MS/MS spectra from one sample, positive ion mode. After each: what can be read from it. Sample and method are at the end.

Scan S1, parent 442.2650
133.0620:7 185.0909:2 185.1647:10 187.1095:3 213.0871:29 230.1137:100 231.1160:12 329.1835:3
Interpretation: Likely formula C20H35N5O6 ([M+H]+, ion C20H36N5O6+). tR 199 s.
Candidates for C20H35N5O6 [M+H]+, with the chance of each: 10% CCC(C)C(N)C(=O)NC(C(=O)N1CCCC1C(=O)NC(CC(N)=O)C(=O)O)C(C)C (in silico) | 7% CC(C)CC(N)C(=O)NC(C(=O)N1CCCC1C(=O)NC(CC(N)=O)C(=O)O)C(C)C (in silico) | 83% something else
Fragment ions: m/z 133.0620 C4H9N2O3+ | m/z 185.1647 C10H21N2O+ | m/z 213.0871 C9H13N2O4+ | m/z 230.1137 C9H16N3O4+

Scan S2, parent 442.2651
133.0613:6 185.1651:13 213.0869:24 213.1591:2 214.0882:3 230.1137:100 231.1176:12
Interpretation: Likely formula C20H35N5O6 ([M+H]+, ion C20H36N5O6+). tR 200 s.
Candidates for C20H35N5O6 [M+H]+, with the chance of each: 10% CCC(C)C(N)C(=O)NC(C(=O)N1CCCC1C(=O)NC(CC(N)=O)C(=O)O)C(C)C (in silico) | 7% CC(C)CC(N)C(=O)NC(C(=O)N1CCCC1C(=O)NC(CC(N)=O)C(=O)O)C(C)C (in silico) | 83% something else
Fragment ions: m/z 133.0613 C4H9N2O3+ | m/z 185.1651 C10H21N2O+ | m/z 213.0869 C9H13N2O4+ | m/z 230.1137 C9H16N3O4+

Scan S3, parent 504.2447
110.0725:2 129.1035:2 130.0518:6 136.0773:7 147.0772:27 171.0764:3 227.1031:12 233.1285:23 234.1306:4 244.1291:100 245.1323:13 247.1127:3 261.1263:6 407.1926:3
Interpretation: Likely formula C24H33N5O7 ([M+H]+, ion C24H34N5O7+). Class: Polypeptides. tR 201 s.
Candidates for C24H33N5O7 [M+H]+, with the chance of each: 21% NC(=O)CCC(NC(=O)C1CCCN1C(=O)C(Cc1ccc(O)cc1)NC(=O)C1CCCN1)C(=O)O (in silico) | 79% something else
Fragment ions: m/z 147.0772 C5H11N2O3+ | m/z 227.1031 C10H15N2O4+ | m/z 233.1285 C13H17N2O2+ | m/z 244.1291 C10H18N3O4+

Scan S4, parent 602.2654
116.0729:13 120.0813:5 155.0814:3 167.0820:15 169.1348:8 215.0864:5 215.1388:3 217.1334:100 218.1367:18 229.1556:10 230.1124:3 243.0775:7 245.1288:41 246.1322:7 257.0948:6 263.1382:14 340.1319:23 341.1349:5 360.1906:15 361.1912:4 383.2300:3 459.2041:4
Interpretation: Likely formula C29H39N5O7S ([M+H]+, ion C29H40N5O7S+). tR 339 s.
Candidates for C29H39N5O7S [M+H]+, with the chance of each: 22% CSCCC(NC(=O)C1CCC(=O)N1)C(=O)N1CCCC1C(=O)NC(Cc1ccccc1)C(=O)N1CCCC1C(=O)O (in silico) | 78% something else
Fragment ions: m/z 120.0813 C8H10N+ | m/z 167.0820 C8H11N2O2+ | m/z 169.1348 C9H17N2O+ | m/z 217.1334 C13H17N2O+ | m/z 229.1556 C11H21N2O3+ | m/z 245.1288 C14H17N2O2+ | m/z 459.2041 C26H27N4O4+

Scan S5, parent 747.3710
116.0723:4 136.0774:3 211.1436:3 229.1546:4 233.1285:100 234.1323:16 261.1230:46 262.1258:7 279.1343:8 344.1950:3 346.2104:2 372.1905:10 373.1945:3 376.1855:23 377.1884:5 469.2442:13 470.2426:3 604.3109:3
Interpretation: Likely formula C39H50N6O9 ([M+H]+, ion C39H51N6O9+). Class: Polypeptides. tR 355 s.
Fragment ions: m/z 229.1546 C11H21N2O3+ | m/z 233.1285 C13H17N2O2+ | m/z 279.1343 C14H19N2O4+

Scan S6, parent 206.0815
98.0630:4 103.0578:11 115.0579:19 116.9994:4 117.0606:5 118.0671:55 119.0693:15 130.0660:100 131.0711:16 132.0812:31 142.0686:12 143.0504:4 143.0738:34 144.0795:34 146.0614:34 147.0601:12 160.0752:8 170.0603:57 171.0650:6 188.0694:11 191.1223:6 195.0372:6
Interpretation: C11H11NO3, seen as [M+H]+. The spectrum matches Indolelactic acid, O=C(O)C(O)Cc1c[nH]c2ccccc12 (MSI level 2). Compound class: Indoles and derivatives. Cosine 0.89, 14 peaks. tR 356 s.
Fragment ions: m/z 130.0660 C9H8N+ indolylmethyl (quinolinium) | m/z 132.0812 C9H10N+ (piece *Cc1c[nH]c2ccccc12) | m/z 143.0738 C10H9N+• | m/z 146.0614 C9H8NO+ | m/z 170.0603 C11H8NO+

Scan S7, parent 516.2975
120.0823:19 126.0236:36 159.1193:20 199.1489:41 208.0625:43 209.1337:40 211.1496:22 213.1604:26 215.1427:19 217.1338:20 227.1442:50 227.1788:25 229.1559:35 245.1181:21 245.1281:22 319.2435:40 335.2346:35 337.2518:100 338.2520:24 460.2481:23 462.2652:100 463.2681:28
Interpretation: Level 3: C26H45NO7S | [M+H]+ | Taurocholic acid or isomer | C12CC(O)C3(C)C(C(C)CCC(=O)NCCS(=O)(=O)O)CCC3C1C(O)CC1CC(O)CCC12C. (Lipids and lipid-like molecules > Steroids and steroid derivatives). tR 359 s.
Fragment ions: m/z 199.1489 C15H19+ | m/z 208.0625 C10H10NO4+ | m/z 209.1337 C16H17+ | m/z 211.1496 C16H19+ | m/z 227.1442 C16H19O+ | m/z 319.2435 C24H31+ | m/z 337.2518 C24H33O+ | m/z 338.2520 C20H36NOS+

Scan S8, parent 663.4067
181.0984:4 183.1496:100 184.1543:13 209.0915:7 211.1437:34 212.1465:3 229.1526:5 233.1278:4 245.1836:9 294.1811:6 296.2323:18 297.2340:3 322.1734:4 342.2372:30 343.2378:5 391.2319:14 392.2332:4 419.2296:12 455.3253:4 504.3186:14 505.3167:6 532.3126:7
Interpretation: Likely formula C33H54N6O8 ([M+H]+, ion C33H55N6O8+). tR 366 s.
Fragment ions: m/z 181.0984 C9H13N2O2+ | m/z 183.1496 C10H19N2O+ | m/z 296.2323 C14H28N6O+• | m/z 342.2372 C12H32N5O6+ | m/z 419.2296 C21H31N4O5+ | m/z 504.3186 C26H42N5O5+ | m/z 532.3126 C27H42N5O6+

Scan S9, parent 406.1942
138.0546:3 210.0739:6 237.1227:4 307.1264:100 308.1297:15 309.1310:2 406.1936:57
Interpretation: Likely formula C18H29N3O6 ([M+Na]+, ion C18H29N3NaO6+). tR 385 s.
Fragment ions: m/z 237.1227 C10H18N2NaO3+ | m/z 307.1264 C13H20N2NaO5+ | m/z 406.1936 precursor

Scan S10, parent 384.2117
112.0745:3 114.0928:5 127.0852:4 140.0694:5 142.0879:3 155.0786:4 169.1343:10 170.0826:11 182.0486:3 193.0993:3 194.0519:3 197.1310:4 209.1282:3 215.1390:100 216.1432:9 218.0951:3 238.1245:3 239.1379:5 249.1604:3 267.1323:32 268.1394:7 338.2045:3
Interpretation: Likely formula C18H29N3O6 ([M+H]+, ion C18H30N3O6+). tR 386 s.
Fragment ions: m/z 114.0928 C6H12NO+ | m/z 169.1343 C9H17N2O+ | m/z 170.0826 C8H12NO3+ | m/z 215.1390 C10H19N2O3+

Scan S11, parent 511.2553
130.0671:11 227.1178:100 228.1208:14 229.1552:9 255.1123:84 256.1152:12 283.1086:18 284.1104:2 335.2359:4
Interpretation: Likely formula C27H34N4O6 ([M+H]+, ion C27H35N4O6+). tR 388 s.
Fragment ions: m/z 227.1178 C14H15N2O+ | m/z 229.1552 C11H21N2O3+ | m/z 255.1123 C15H15N2O2+ | m/z 283.1086 C16H15N2O3+ | m/z 335.2359 C19H31N2O3+

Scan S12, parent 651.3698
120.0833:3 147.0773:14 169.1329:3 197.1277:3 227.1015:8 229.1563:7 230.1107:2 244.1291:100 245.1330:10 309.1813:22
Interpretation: Composition C31H51N6O9+; not identified further. tR 410 s.
Fragment ions: m/z 147.0773 C5H11N2O3+ | m/z 229.1563 C11H21N2O3+ | m/z 244.1291 C10H18N3O4+ | m/z 309.1813 C16H25N2O4+

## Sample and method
Organism: Cutibacterium acnes
Acquired on: maXis
Preparation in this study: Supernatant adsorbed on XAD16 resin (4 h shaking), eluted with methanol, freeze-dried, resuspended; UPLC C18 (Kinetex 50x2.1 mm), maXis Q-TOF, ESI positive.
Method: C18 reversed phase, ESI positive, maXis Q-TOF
Material: culture supernatant XAD16 extract
Strain: KPA171202
Setting: anaerobic culture
Medium: BHI liquid medium
Treatment: monoculture
Project: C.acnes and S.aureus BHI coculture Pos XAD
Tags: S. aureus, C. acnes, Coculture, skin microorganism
